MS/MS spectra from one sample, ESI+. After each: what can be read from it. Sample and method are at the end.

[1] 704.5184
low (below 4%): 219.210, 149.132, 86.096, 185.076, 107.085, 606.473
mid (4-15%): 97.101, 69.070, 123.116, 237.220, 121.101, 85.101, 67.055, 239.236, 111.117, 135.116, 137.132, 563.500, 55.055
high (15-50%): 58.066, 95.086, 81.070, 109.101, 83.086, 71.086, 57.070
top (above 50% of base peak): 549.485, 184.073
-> Composition C38H75NO8P+; not identified further. Likely class: Glycerophospholipids. Confidence 1.00. It comes off at 24.4 min.
Fragment ions: 55.055 C4H7+; 57.070 C4H9+; 58.066 C3H8N+; 67.055 C5H7+; 69.070 C5H9+; 71.086 C5H11+; 81.070 C6H9+; 83.086 C6H11+; 85.101 C6H13+; 95.086 C7H11+; 97.101 C7H13+; 109.101 C8H13+; 111.117 C8H15+; 121.101 C9H13+; 123.116 C9H15+; 135.116 C10H15+; 137.132 C10H17+; 184.073 C5H15NO4P+; 237.220 C16H29O+; 239.236 C16H31O+; 549.485 C35H65O4+

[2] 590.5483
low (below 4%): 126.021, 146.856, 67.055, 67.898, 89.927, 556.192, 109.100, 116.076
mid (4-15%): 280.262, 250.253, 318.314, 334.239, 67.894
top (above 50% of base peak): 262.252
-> C38H72NO3+; most likely C38H71NO3 as [M+H]+. No structure assigned. Confidence 0.98. It comes off at 24.5 min.
Fragment ions: 250.253 C17H32N+; 262.252 C18H32N+; 280.262 C18H34NO+

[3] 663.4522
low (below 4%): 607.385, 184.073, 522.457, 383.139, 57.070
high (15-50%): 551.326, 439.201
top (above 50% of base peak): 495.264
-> C42H63O4P, seen as [M+H]+. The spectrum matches Tris(2,4-di-tert-butylphenyl)phosphate, CC(C)(C)c1ccc(OP(=O)(Oc2ccc(C(C)(C)C)cc2C(C)(C)C)Oc2ccc(C(C)(C)C)cc2C(C)(C)C)c(C(C)(C)C)c1 (MSI level 2). Compound class: Organic acids and derivatives > Organic phosphoric acids and derivatives. It comes off at 24.4 min.
Fragment ions: 383.139 C22H24O4P+; 439.201 C26H32O4P+; 495.264 C30H40O4P+; 551.326 C34H48O4P+

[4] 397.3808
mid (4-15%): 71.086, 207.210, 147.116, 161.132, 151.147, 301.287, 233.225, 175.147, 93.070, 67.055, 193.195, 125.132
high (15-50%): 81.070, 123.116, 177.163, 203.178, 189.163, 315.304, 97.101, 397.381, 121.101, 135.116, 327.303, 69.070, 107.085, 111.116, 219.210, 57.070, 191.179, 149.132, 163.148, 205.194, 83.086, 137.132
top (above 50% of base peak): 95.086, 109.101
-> Composition C29H49+; not identified further. Likely class: Steroids and steroid derivatives. Confidence 0.99. It comes off at 24.3 min.
Fragment ions: 57.070 C4H9+; 67.055 C5H7+; 69.070 C5H9+; 71.086 C5H11+; 81.070 C6H9+; 83.086 C6H11+; 93.070 C7H9+; 95.086 C7H11+; 97.101 C7H13+; 107.085 C8H11+; 109.101 C8H13+; 111.116 C8H15+; 121.101 C9H13+; 123.116 C9H15+; 125.132 C9H17+; 135.116 C10H15+; 137.132 C10H17+; 147.116 C11H15+; 149.132 C11H17+; 151.147 C11H19+; 161.132 C12H17+; 163.148 C12H19+; 175.147 C13H19+; 177.163 C13H21+; 189.163 C14H21+; 191.179 C14H23+; 193.195 C14H25+; 203.178 C15H23+; 205.194 C15H25+; 207.210 C15H27+; 219.210 C16H27+; 233.225 C17H29+; 301.287 C22H37+ loss of C7H12; 315.304 C23H39+ loss of C6H10; 327.303 C24H39+ loss of C5H10; 397.381 C29H49+ precursor

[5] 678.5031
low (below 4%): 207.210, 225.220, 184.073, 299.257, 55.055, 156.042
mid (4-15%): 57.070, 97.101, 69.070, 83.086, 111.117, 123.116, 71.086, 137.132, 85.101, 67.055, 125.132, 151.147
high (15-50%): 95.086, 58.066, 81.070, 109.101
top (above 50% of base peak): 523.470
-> C36H73NO8P+; most likely C36H72NO8P as [M+H]+. No structure assigned. Likely class: Glycerophospholipids. Confidence 1.00. It comes off at 24.3 min.
Structure candidates for C36H72NO8P [M+H]+, most likely first: CCCCCCCCCCCCCCC(=O)OCC(COP(=O)(O)OCCNC)OC(=O)CCCCCCCCCCCCCC (18%); CCCCCCCCCCCCCCC(=O)OCC(COP(=O)(O)OCCCN)OC(=O)CCCCCCCCCCCCCC (11%); CCCCCCCCCCCCCCCC(=O)OC(COC(=O)CCCCCCCCCCCCC)COP(=O)(O)OCCCN (3%); other (68%)
Fragment ions: 57.070 C4H9+; 58.066 C3H8N+; 67.055 C5H7+; 69.070 C5H9+; 71.086 C5H11+; 81.070 C6H9+; 83.086 C6H11+; 85.101 C6H13+; 95.086 C7H11+; 97.101 C7H13+; 109.101 C8H13+; 111.117 C8H15+; 123.116 C9H15+; 125.132 C9H17+; 137.132 C10H17+; 151.147 C11H19+; 523.470 C33H63O4+

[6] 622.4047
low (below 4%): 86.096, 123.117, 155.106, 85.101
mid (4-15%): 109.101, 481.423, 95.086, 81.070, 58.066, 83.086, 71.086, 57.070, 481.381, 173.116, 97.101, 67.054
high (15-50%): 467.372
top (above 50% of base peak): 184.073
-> Composition C31H61NO9P+; not identified further. Likely class: Glycerophospholipids. Confidence 0.98. It comes off at 24.4 min.
Fragment ions: 57.070 C4H9+; 58.066 C3H8N+; 67.054 C5H7+; 71.086 C5H11+; 81.070 C6H9+; 83.086 C6H11+; 95.086 C7H11+; 97.101 C7H13+; 109.101 C8H13+; 173.116 C9H17O3+; 184.073 C5H15NO4P+; 467.372 C28H51O5+; 481.381 C29H54O3P+; 481.423 C30H57O4+

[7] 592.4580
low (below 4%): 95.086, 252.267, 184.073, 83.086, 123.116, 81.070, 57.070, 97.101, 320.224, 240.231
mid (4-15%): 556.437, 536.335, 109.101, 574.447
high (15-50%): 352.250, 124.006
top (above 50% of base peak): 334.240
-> C32H66NO6S+; most likely C32H65NO6S as [M+H]+. No structure assigned. Likely class: Fatty Acyls. Confidence 0.96. It comes off at 24.4 min.
Structure candidates for C32H65NO6S [M+H]+, most likely first: CC(C)CCCCCCCCCCCC(O)C(CS(=O)(=O)O)NC(=O)C(O)CCCCCCCCCCC(C)C (23%); CCCCCCCCCCCCCCC(O)C(CS(=O)(=O)O)NC(=O)C(O)CCCCCCCCCCCCC (3%); other (74%)
Fragment ions: 109.101 C8H13+; 124.006 C2H6NO3S+; 334.240 C17H36NO3S+; 352.250 C17H38NO4S+; 556.437 C32H62NO4S+ loss of 2 H2O; 574.447 C32H64NO5S+ loss of H2O

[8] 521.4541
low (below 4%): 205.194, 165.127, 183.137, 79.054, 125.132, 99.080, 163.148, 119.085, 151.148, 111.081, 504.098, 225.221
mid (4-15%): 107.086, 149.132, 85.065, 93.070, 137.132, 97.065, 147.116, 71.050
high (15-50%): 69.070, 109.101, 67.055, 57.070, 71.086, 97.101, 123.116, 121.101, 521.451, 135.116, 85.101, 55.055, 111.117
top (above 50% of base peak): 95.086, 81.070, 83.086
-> Composition C33H61O4+; not identified further. Likely class: Glycerolipids. Confidence 0.99. It comes off at 24.5 min.
Fragment ions: 55.055 C4H7+; 57.070 C4H9+; 67.055 C5H7+; 69.070 C5H9+; 71.050 C4H7O+; 71.086 C5H11+; 81.070 C6H9+; 83.086 C6H11+; 85.065 C5H9O+; 85.101 C6H13+; 93.070 C7H9+; 95.086 C7H11+; 97.065 C6H9O+; 97.101 C7H13+; 107.086 C8H11+; 109.101 C8H13+; 111.117 C8H15+; 121.101 C9H13+; 123.116 C9H15+; 135.116 C10H15+; 137.132 C10H17+; 147.116 C11H15+; 149.132 C11H17+; 521.451 C33H61O4+ precursor

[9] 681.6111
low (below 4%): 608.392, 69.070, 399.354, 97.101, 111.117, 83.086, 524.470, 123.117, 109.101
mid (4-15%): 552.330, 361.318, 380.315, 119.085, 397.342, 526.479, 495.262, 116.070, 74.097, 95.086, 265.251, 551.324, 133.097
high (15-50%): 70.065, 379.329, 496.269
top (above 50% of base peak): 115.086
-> C41H81N2O5+; most likely C41H80N2O5 as [M+H]+. No structure assigned. Likely class: Carboxylic acids and derivatives. Confidence 0.98. It comes off at 24.4 min.
Structure candidates for C41H80N2O5 [M+H]+, most likely first: CCCCCCCCCCCCCCCCCC(=O)OC(CCCCCCCCCCCCCCC)CC(=O)NC(CCCN)C(=O)O (43%); CCCCCCCCCCCCCCCCCC(=O)OC(CCCCCCCCC)CCCCCCCC(=O)NC(CCCN)C(=O)O (6%); other (51%)
Fragment ions: 70.065 C4H8N+; 74.097 C4H12N+; 95.086 C7H11+; 115.086 C5H11N2O+; 116.070 C5H10NO2+; 119.085 C9H11+; 133.097 C5H13N2O2+; 380.315 C23H42NO3+; 397.342 C23H45N2O3+

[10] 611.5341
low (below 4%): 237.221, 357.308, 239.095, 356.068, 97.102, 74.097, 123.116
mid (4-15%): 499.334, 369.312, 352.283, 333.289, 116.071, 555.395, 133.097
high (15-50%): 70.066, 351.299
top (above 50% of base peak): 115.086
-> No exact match. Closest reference: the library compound, CCCCCCCCCCCCCCC(=O)OC(CCCCCCC)CCCCCCC(=O)NC(CCCN)C(=O)O ([M+H]+ 597.5201), shifted by +14.0157 (+CH2). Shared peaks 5, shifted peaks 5. That gives C36H70N2O5 ([M+H]+). Treat the relationship as a lead only. It comes off at 24.4 min.
Fragment ions: 70.066 C4H8N+; 115.086 C5H11N2O+; 116.071 C5H10NO2+; 133.097 C5H13N2O2+; 237.221 C16H29O+; 333.289 C21H37N2O+; 351.299 C21H39N2O2+; 352.283 C21H38NO3+; 369.312 C21H41N2O3+

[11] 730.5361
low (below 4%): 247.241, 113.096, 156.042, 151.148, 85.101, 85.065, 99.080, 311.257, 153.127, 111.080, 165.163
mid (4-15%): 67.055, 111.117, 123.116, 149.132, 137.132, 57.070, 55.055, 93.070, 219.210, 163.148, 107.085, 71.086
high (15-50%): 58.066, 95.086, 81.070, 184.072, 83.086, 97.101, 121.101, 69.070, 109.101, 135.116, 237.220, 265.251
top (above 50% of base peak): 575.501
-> C40H77NO8P+; most likely C40H76NO8P as [M+H]+. No structure assigned. Likely class: Glycerophospholipids. Confidence 0.99. It comes off at 24.4 min.
Structure candidates for C40H76NO8P [M+H]+, most likely first: PE-NMe(18:1(11Z)/16:1(9Z)), CCCCCCC=CCCCCCCCCCC(=O)OCC(COP(=O)(O)OCCNC)OC(=O)CCCCCCCC=CCCCCCC (17%); PE-NMe(16:1(9Z)/18:1(9Z)), CCCCCCC=CCCCCCCCC(=O)OCC(COP(=O)(O)OCCNC)OC(=O)CCCCCCCC=CCCCCCCCC (15%); other (68%)
Fragment ions: 55.055 C4H7+; 57.070 C4H9+; 58.066 C3H8N+; 67.055 C5H7+; 69.070 C5H9+; 71.086 C5H11+; 81.070 C6H9+; 83.086 C6H11+; 93.070 C7H9+; 95.086 C7H11+; 97.101 C7H13+; 107.085 C8H11+; 109.101 C8H13+; 111.117 C8H15+; 121.101 C9H13+; 123.116 C9H15+; 135.116 C10H15+; 137.132 C10H17+; 149.132 C11H17+; 163.148 C12H19+; 184.072 C5H15NO4P+; 219.210 C16H27+; 237.220 C16H29O+; 265.251 C18H33O+; 575.501 C37H67O4+

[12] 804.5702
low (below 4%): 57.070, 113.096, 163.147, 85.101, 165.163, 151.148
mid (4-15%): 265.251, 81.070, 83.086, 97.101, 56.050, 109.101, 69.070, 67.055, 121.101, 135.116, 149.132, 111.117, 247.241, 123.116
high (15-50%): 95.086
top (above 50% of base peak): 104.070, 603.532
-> C43H83NO10P+; most likely C43H82NO10P as [M+H]+. No structure assigned. Likely class: Glycerophospholipids. Confidence 0.93. It comes off at 24.4 min.
Structure candidates, most likely first: CCCCCCCCC=CCCCCCCCC(=O)OCC(COP(=O)(O)OCC(N)(CO)CO)OC(=O)CCCCCCCC=CCCCCCCCC as [M+H]+ (30%); CCCCCCCCC=CCCCCCCCC(=O)OCC(COP(=O)(O)OCC(C)C(=O)O)OC(=O)CCCCCCCC=CCCCCCCCC as [M+NH4]+ (5%); other (65%)
Fragment ions: 56.050 C3H6N+; 67.055 C5H7+; 69.070 C5H9+; 81.070 C6H9+; 83.086 C6H11+; 95.086 C7H11+; 97.101 C7H13+; 104.070 C4H10NO2+; 109.101 C8H13+; 111.117 C8H15+; 121.101 C9H13+; 123.116 C9H15+; 135.116 C10H15+; 149.132 C11H17+; 247.241 C18H31+; 265.251 C18H33O+; 603.532 C39H71O4+

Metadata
Sample origin: Limimaricola aestuariicola
Mass spectrometer: Q Exactive Plus
Preparation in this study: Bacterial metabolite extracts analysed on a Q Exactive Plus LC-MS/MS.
Setting: Wadden Sea isolate
Material: bacterial metabolite extract
Project: microbeMASST submission MPI Bremen
